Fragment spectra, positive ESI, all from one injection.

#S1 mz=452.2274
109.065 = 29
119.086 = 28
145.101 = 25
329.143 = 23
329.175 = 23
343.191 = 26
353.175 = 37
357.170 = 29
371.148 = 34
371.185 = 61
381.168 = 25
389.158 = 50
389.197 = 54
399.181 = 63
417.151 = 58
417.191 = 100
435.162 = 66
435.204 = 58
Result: C23H34NO8+; most likely C23H30O8 as [M+NH4]+. No structure assigned. Confidence 0.95. It comes off at 6.6 min.
Peaks:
- 417.191 C23H29O7+ (loss of H2O + NH3)
- 399.181 C23H27O6+ (loss of 2 H2O + NH3)
- 389.197 C22H29O6+ (loss of CH5NO2)
- 371.185 C22H27O5+ (loss of CH7NO3)
- 357.170 C21H25O5+ (loss of C2H9NO3)
- 353.175 C22H25O4+ (loss of CH9NO4)
- 343.191 C21H27O4+
- 329.175 C20H25O4+
- 119.086 C9H11+
- 109.065 C7H9O+

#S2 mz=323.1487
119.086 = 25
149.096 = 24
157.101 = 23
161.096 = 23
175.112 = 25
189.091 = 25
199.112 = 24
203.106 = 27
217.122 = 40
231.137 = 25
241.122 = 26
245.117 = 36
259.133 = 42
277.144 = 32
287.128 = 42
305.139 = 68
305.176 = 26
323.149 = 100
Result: Ion formula C17H23O6+; adduct and structure open. Confidence 1.00. It comes off at 5.5 min.
Peaks:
- 323.149 C17H23O6+ precursor
- 305.139 C17H21O5+ (loss of H2O)
- 287.128 C17H19O4+ (loss of 2 H2O)
- 277.144 C16H21O4+ (loss of CH2O2)
- 259.133 C16H19O3+ (loss of CH2O2 + H2O)
- 245.117 C15H17O3+ (loss of C2H6O3)
- 241.122 C16H17O2+ (loss of CH6O4)
- 231.137 C15H19O2+ (loss of C2H4O4)
- 217.122 C14H17O2+
- 203.106 C13H15O2+
- 199.112 C14H15O+
- 189.091 C12H13O2+
- 175.112 C12H15O+
- 157.101 C12H13+
- 119.086 C9H11+

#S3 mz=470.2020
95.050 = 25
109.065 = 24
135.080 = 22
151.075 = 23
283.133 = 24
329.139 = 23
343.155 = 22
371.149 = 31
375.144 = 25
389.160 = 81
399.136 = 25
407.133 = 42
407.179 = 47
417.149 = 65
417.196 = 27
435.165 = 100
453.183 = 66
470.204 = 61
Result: Ion formula C22H32NO10+; adduct and structure open. Confidence 0.97. It comes off at 5.2 min.
Peaks:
- 470.204 C22H32NO10+ precursor
- 435.165 C22H27O9+ (loss of H2O + NH3)
- 407.179 C17H29NO10+•
- 407.133 C20H23O9+ (loss of C2H9NO)
- 389.160 C21H25O7+ (loss of CH7NO3)
- 375.144 C20H23O7+ (loss of C2H9NO3)
- 371.149 C21H23O6+ (loss of CH9NO4)
- 329.139 C19H21O5+
- 151.075 C9H11O2+
- 109.065 C7H9O+
- 95.050 C6H7O+

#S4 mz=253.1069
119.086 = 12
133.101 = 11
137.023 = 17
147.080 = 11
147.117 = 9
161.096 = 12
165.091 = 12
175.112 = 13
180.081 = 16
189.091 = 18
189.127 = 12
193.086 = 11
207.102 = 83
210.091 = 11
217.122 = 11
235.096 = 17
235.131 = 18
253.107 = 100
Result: C13H17O5+; most likely C13H16O5 as [M+H]+. No structure assigned. Confidence 0.78. It comes off at 5.0 min.
Peaks:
- 253.107 C13H17O5+ precursor
- 235.096 C13H15O4+ (loss of H2O)
- 207.102 C12H15O3+ (loss of CH2O2)
- 193.086 C11H13O3+ (loss of C2H4O2)
- 189.091 C12H13O2+ (loss of CH2O2 + H2O)
- 175.112 C12H15O+ (loss of CH2O4)
- 165.091 C10H13O2+ (loss of C3H4O3)
- 147.117 C11H15+
- 147.080 C10H11O+
- 137.023 C7H5O3+
- 119.086 C9H11+

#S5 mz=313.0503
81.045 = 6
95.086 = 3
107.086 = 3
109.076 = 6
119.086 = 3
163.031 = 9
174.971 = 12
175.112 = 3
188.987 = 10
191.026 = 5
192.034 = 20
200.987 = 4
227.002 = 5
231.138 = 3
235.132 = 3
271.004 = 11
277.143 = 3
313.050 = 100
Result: C14H15Cl2N2O2+; most likely C14H14Cl2N2O2 as [M+H]+. No structure assigned. Confidence 0.98. It comes off at 6.0 min.
Peaks:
- 313.050 C14H15Cl2N2O2+ precursor
- 271.004 C11H9Cl2N2O2+ (loss of C3H6)
- 227.002 C11H9Cl2O+ (loss of C3H6N2O)
- 200.987 C9H7Cl2O+
- 192.034 C8H12Cl2N+
- 191.026 C11H8ClO+
- 188.987 C8H7Cl2O+
- 175.112 C12H15O+
- 174.971 C7H5Cl2O+
- 163.031 C10H8Cl+
- 119.086 C9H11+
- 109.076 C6H9N2+
- 107.086 C8H11+
- 95.086 C7H11+
- 81.045 C4H5N2+

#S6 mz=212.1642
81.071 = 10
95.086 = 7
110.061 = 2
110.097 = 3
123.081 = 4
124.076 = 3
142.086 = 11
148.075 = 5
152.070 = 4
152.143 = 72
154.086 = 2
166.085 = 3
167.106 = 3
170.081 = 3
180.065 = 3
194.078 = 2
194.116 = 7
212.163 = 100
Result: Unassigned. It comes off at 3.9 min.

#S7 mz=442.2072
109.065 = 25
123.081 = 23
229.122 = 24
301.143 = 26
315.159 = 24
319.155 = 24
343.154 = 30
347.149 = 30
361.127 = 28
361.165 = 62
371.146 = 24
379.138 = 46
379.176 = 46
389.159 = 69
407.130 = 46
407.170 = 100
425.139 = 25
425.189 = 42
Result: C21H32NO9+; most likely C21H28O9 as [M+NH4]+. No structure assigned. Confidence 0.91. It comes off at 5.7 min.
Peaks:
- 407.170 C21H27O8+ (loss of H2O + NH3)
- 389.159 C21H25O7+ (loss of 2 H2O + NH3)
- 379.176 C20H27O7+ (loss of CH5NO2)
- 361.165 C20H25O6+ (loss of CH7NO3)
- 347.149 C19H23O6+ (loss of C2H9NO3)
- 343.154 C20H23O5+ (loss of CH9NO4)
- 319.155 C18H23O5+
- 315.159 C19H23O4+
- 301.143 C18H21O4+
- 229.122 C15H17O2+
- 109.065 C7H9O+

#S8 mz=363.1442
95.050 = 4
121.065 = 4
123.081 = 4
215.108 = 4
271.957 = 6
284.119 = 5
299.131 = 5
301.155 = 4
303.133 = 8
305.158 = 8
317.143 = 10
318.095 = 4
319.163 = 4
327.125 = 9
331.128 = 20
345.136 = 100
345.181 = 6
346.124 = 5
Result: Unassigned. It comes off at 3.8 min.

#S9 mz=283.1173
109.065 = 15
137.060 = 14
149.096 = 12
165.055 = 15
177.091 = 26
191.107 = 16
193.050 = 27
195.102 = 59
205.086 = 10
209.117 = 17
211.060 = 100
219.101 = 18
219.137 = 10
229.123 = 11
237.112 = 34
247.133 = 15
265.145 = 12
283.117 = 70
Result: Ion formula C14H19O6+; adduct and structure open. Confidence 0.99. It comes off at 4.4 min.
Peaks:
- 283.117 C14H19O6+ precursor
- 237.112 C13H17O4+ (loss of CH2O2)
- 219.101 C13H15O3+ (loss of CH2O2 + H2O)
- 211.060 C10H11O5+ (loss of C4H8O)
- 209.117 C12H17O3+ (loss of C2H2O3)
- 205.086 C12H13O3+ (loss of C2H6O3)
- 195.102 C11H15O3+ (loss of C3H4O3)
- 193.050 C10H9O4+ (loss of C4H10O2)
- 191.107 C12H15O2+ (loss of C2H4O4)
- 177.091 C11H13O2+
- 165.055 C9H9O3+
- 137.060 C8H9O2+
- 109.065 C7H9O+
Ranked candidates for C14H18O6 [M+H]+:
- CC1CCC2C(=O)C(=O)OC3OC4(C)CCC1C32OO4 (0.10)
- none of these (0.90)

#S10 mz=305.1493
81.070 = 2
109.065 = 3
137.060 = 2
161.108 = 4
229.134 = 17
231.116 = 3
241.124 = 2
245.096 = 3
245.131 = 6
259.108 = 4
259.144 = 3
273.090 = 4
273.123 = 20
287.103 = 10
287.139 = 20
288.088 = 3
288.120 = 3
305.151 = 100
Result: Ion formula C16H21N2O4+; adduct and structure open. Confidence 0.99. It comes off at 4.2 min.
Peaks:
- 305.151 C16H21N2O4+ precursor
- 287.139 C16H19N2O3+ (loss of H2O)
- 273.123 C15H17N2O3+ (loss of CH4O)
- 259.144 C15H19N2O2+ (loss of CH2O2)
- 259.108 C14H15N2O3+ (loss of C2H6O)
- 229.134 C14H17N2O+ (loss of C2H4O3)
- 137.060 C8H9O2+
- 109.065 C7H9O+
- 81.070 C6H9+

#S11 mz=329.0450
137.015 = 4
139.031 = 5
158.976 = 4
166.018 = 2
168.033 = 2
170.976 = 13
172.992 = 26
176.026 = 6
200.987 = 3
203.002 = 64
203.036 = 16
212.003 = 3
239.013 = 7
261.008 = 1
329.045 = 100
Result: C14H15Cl2N2O3+; most likely C14H14Cl2N2O3 as [M+H]+. No structure assigned. Confidence 1.00. It comes off at 6.3 min.
Peaks:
- 329.045 C14H15Cl2N2O3+ precursor
- 239.013 C11H9Cl2N2+ (loss of C3H6O3)
- 212.003 C10H8Cl2N+
- 203.002 C9H9Cl2O+
- 200.987 C9H7Cl2O+
- 176.026 C10H7ClN+
- 172.992 C8H7Cl2+
- 170.976 C8H5Cl2+
- 158.976 C7H5Cl2+
- 139.031 C8H8Cl+
- 137.015 C8H6Cl+
Ranked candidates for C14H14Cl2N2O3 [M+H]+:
- COCC(=O)OC(Cn1ccnc1)c1ccc(Cl)cc1Cl (in silico) (0.15)
- COC(=O)COC(Cn1ccnc1)c1ccc(Cl)cc1Cl (in silico) (0.05)
- none of these (0.80)

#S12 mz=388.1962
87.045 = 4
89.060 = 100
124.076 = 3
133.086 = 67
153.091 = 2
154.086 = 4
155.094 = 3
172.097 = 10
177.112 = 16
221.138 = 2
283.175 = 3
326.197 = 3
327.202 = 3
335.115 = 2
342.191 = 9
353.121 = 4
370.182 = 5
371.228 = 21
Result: Best ion formula, uncertain: C18H30NO8+. Confidence 0.67. It comes off at 3.7 min.
Peaks:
- 342.191 C17H28NO6+ (loss of CH2O2)
- 177.112 C8H17O4+
- 172.097 C8H14NO3+
- 154.086 C8H12NO2+
- 89.060 C4H9O2+
- 87.045 C4H7O2+

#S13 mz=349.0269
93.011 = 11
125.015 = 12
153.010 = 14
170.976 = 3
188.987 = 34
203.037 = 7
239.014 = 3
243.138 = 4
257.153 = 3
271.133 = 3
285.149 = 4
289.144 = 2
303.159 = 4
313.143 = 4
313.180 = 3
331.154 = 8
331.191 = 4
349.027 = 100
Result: C14H16Cl3N2O2+; most likely C14H15Cl3N2O2 as [M+H]+. No structure assigned. Confidence 0.92. It comes off at 6.4 min.
Peaks:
- 349.027 C14H16Cl3N2O2+ precursor
- 239.014 C11H9Cl2N2+
- 203.037 C11H8ClN2+
- 188.987 C8H7Cl2O+
- 170.976 C8H5Cl2+
- 153.010 C8H6ClO+
- 125.015 C7H6Cl+
- 93.011 C3H6ClO+

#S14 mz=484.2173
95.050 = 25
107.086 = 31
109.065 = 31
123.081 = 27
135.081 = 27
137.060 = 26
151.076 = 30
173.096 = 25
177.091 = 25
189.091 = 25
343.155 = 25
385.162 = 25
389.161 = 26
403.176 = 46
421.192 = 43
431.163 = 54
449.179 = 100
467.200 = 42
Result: C23H34NO10+; most likely C23H30O10 as [M+NH4]+. No structure assigned. Confidence 0.96. It comes off at 6.1 min.
Peaks:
- 449.179 C23H29O9+ (loss of H2O + NH3)
- 403.176 C22H27O7+ (loss of CH7NO3)
- 343.155 C20H23O5+
- 189.091 C12H13O2+
- 177.091 C11H13O2+
- 151.076 C9H11O2+
- 137.060 C8H9O2+
- 109.065 C7H9O+
- 107.086 C8H11+
- 95.050 C6H7O+

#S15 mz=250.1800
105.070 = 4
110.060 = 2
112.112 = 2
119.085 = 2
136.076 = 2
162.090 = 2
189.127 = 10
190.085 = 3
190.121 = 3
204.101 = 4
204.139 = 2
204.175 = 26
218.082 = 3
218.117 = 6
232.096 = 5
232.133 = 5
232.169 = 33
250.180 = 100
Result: C15H24NO2+; most likely C15H23NO2 as [M+H]+. No structure assigned. Confidence 0.90. It comes off at 4.9 min.
Peaks:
- 250.180 C15H24NO2+ precursor
- 232.169 C15H22NO+ (loss of H2O)
- 204.175 C14H22N+ (loss of CH2O2)
- 204.139 C13H18NO+ (loss of C2H6O)
- 189.127 C13H17O+ (loss of C2H7NO)
- 136.076 C8H10NO+
- 119.085 C9H11+
- 112.112 C7H14N+
- 110.060 C6H8NO+
- 105.070 C8H9+

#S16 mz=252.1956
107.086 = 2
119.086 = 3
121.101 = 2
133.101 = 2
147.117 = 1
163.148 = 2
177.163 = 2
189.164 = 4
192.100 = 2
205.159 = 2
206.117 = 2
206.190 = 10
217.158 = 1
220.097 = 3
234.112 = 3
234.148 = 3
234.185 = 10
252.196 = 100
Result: Ion formula C15H26NO2+; adduct and structure open. Confidence 1.00. It comes off at 4.7 min.
Peaks:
- 252.196 C15H26NO2+ precursor
- 234.185 C15H24NO+ (loss of H2O)
- 217.158 C15H21O+ (loss of H2O + NH3)
- 206.190 C14H24N+ (loss of CH2O2)
- 205.159 C14H21O+ (loss of CH5NO)
- 189.164 C14H21+ (loss of CH5NO2)
- 177.163 C13H21+ (loss of C2H5NO2)
- 163.148 C12H19+ (loss of C3H7NO2)
- 147.117 C11H15+
- 119.086 C9H11+
- 107.086 C8H11+

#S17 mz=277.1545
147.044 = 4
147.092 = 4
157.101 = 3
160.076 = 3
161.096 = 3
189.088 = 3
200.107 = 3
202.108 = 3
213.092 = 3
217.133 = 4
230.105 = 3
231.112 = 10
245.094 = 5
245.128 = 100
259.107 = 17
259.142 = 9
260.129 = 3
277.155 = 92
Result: Best ion formula, uncertain: C15H21N2O3+. Confidence 0.74. It comes off at 4.2 min.
Peaks:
- 277.155 C15H21N2O3+ precursor
- 245.128 C14H17N2O2+ (loss of CH4O)
- 231.112 C13H15N2O2+ (loss of C2H6O)
Ranked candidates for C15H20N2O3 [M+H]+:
- COC12ONC(c3ccccc3O)C1N1CCC2CC1 (0.17)
- none of these (0.83)

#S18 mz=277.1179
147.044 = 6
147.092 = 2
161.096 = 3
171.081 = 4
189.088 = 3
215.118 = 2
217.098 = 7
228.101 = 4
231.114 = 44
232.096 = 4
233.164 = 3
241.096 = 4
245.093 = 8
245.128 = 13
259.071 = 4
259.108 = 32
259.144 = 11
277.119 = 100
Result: Ion formula C14H17N2O4+; adduct and structure open. Confidence 1.00. It comes off at 3.9 min.
Peaks:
- 277.119 C14H17N2O4+ precursor
- 259.108 C14H15N2O3+ (loss of H2O)
- 245.093 C13H13N2O3+ (loss of CH4O)
- 241.096 C14H13N2O2+ (loss of 2 H2O)
- 232.096 C13H14NO3+ (loss of CH3NO)
- 231.114 C13H15N2O2+ (loss of CH2O2)
- 217.098 C12H13N2O2+ (loss of C2H4O2)
- 215.118 C13H15N2O+ (loss of CH2O3)
- 171.081 C12H11O+
- 147.092 C9H11N2+
- 147.044 C9H7O2+

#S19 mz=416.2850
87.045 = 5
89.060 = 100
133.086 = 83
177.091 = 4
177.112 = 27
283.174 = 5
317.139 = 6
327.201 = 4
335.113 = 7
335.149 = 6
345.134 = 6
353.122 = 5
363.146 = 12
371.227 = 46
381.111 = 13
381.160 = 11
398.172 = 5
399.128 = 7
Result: C18H42NO9+; most likely C18H38O9 as [M+NH4]+. No structure assigned. Confidence 0.93. It comes off at 3.8 min.
Peaks:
- 371.227 C16H35O9+ (loss of C2H7N)
- 327.201 C14H31O8+ (loss of C4H11NO)
- 283.174 C12H27O7+
- 177.112 C8H17O4+
- 177.091 C11H13O2+
- 89.060 C4H9O2+
- 87.045 C4H7O2+

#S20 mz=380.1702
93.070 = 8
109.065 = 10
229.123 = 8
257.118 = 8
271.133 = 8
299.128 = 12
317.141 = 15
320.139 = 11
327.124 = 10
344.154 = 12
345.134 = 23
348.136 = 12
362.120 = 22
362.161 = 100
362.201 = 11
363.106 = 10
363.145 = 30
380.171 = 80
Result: Ion formula C19H26NO7+; adduct and structure open. Confidence 1.00. It comes off at 4.3 min.
Peaks:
- 380.171 C19H26NO7+ precursor
- 362.161 C19H24NO6+ (loss of H2O)
- 345.134 C19H21O6+ (loss of H2O + NH3)
- 327.124 C19H19O5+ (loss of 2 H2O + NH3)
- 299.128 C18H19O4+ (loss of CH7NO3)
- 271.133 C17H19O3+
- 257.118 C16H17O3+
- 229.123 C15H17O2+
- 109.065 C7H9O+
- 93.070 C7H9+

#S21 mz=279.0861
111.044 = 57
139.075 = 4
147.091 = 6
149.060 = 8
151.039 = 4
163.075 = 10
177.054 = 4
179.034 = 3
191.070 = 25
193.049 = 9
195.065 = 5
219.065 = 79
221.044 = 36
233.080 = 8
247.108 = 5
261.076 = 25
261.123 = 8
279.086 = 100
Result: Ion formula C14H15O6+; adduct and structure open. Confidence 1.00. It comes off at 3.6 min.
Peaks:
- 279.086 C14H15O6+ precursor
- 261.076 C14H13O5+ (loss of H2O)
- 233.080 C13H13O4+ (loss of CH2O2)
- 221.044 C11H9O5+ (loss of C3H6O)
- 219.065 C12H11O4+ (loss of C2H4O2)
- 195.065 C10H11O4+ (loss of C4H4O2)
- 193.049 C10H9O4+ (loss of C4H6O2)
- 191.070 C11H11O3+ (loss of C3H4O3)
- 179.034 C9H7O4+
- 177.054 C10H9O3+
- 163.075 C10H11O2+
- 151.039 C8H7O3+
- 149.060 C9H9O2+
- 139.075 C8H11O2+
- 111.044 C6H7O2+

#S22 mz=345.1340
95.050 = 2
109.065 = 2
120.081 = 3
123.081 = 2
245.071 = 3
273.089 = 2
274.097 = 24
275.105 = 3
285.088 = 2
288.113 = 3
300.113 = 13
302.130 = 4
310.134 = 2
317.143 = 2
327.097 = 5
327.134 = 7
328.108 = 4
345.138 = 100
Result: Unknown. It comes off at 3.9 min.

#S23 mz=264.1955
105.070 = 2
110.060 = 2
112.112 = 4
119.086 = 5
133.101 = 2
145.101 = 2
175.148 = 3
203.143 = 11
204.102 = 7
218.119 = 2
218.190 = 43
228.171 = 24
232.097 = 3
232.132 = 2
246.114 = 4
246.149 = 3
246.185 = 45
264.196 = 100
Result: C16H26NO2+; most likely C16H25NO2 as [M+H]+. No structure assigned. Confidence 0.90. It comes off at 5.4 min.
Peaks:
- 264.196 C16H26NO2+ precursor
- 246.185 C16H24NO+ (loss of H2O)
- 218.190 C15H24N+ (loss of CH2O2)
- 203.143 C14H19O+ (loss of C2H7NO)
- 175.148 C13H19+ (loss of C3H7NO2)
- 119.086 C9H11+
- 112.112 C7H14N+

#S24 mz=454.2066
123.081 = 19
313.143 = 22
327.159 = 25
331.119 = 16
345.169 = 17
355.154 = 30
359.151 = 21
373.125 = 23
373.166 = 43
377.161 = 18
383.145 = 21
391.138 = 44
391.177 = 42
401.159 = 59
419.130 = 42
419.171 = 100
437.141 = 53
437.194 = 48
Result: C22H32NO9+; most likely C22H28O9 as [M+NH4]+. No structure assigned. Confidence 0.92. It comes off at 5.4 min.
Peaks:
- 419.171 C22H27O8+ (loss of H2O + NH3)
- 401.159 C22H25O7+ (loss of 2 H2O + NH3)
- 355.154 C21H23O5+ (loss of CH9NO4)
- 345.169 C20H25O5+
- 327.159 C20H23O4+
- 313.143 C19H21O4+

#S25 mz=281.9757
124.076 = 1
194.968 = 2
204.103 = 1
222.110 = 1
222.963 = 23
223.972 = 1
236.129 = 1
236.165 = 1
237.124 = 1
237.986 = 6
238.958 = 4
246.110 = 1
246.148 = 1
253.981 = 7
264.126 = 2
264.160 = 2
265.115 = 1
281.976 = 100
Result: C11H9BrNO3+; most likely C11H8BrNO3 as [M+H]+. No structure assigned. Confidence 0.97. It comes off at 3.5 min.
Peaks:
- 281.976 C11H9BrNO3+ precursor
- 253.981 C10H9BrNO2+ (loss of CO)
- 238.958 C9H6BrNO2+•
- 237.986 C10H9BrNO+ (loss of CO2)
- 222.963 C9H6BrNO+•

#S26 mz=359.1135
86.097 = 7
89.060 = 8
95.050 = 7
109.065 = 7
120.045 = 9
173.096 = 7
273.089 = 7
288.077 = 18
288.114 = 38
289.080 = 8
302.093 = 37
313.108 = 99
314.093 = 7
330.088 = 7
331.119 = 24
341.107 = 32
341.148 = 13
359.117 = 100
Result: No confident match or formula. It comes off at 4.0 min.

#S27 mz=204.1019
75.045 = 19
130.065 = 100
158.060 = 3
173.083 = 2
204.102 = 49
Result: Ion formula C12H14NO2+; adduct and structure open. Confidence 0.99. It comes off at 4.9 min.
Peaks:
- 204.102 C12H14NO2+ precursor
- 130.065 C9H8N+ (loss of C3H6O2)
- 75.045 C3H7O2+

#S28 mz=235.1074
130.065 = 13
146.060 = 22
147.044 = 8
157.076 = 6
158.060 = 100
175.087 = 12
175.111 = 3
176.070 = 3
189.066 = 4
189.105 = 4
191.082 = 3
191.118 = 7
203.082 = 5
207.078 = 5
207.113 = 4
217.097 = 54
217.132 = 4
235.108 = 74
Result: Ion formula C12H15N2O3+; adduct and structure open. Confidence 1.00. It comes off at 3.2 min.
Peaks:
- 235.108 C12H15N2O3+ precursor
- 217.097 C12H13N2O2+ (loss of H2O)
- 203.082 C11H11N2O2+ (loss of CH4O)
- 191.118 C11H15N2O+ (loss of CO2)
- 175.087 C10H11N2O+ (loss of C2H4O2)
- 158.060 C10H8NO+ (loss of C2H7NO2)
- 157.076 C10H9N2+ (loss of C2H6O3)
- 147.044 C9H7O2+ (loss of C3H8N2O)
- 146.060 C9H8NO+ (loss of C3H7NO2)
- 130.065 C9H8N+

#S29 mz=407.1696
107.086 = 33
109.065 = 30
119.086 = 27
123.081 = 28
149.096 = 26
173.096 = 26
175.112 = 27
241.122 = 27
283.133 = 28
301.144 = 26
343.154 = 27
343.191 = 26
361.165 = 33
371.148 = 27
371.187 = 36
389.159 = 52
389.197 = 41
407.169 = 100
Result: Ion formula C21H27O8+; adduct and structure open. Confidence 0.99. It comes off at 6.4 min.
Peaks:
- 407.169 C21H27O8+ precursor
- 389.159 C21H25O7+ (loss of H2O)
- 371.148 C21H23O6+ (loss of 2 H2O)
- 361.165 C20H25O6+ (loss of CH2O2)
- 343.154 C20H23O5+ (loss of CH2O2 + H2O)
- 301.144 C18H21O4+
- 283.133 C18H19O3+
- 241.122 C16H17O2+
- 175.112 C12H15O+
- 119.086 C9H11+
- 109.065 C7H9O+
- 107.086 C8H11+

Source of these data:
Source given for the study: environmental samples
Acquired on: Q Exactive
Preparation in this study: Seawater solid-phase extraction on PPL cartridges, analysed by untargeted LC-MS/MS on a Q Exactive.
Extract: PPL solid-phase extraction
Material: coastal sea water DOM
Project: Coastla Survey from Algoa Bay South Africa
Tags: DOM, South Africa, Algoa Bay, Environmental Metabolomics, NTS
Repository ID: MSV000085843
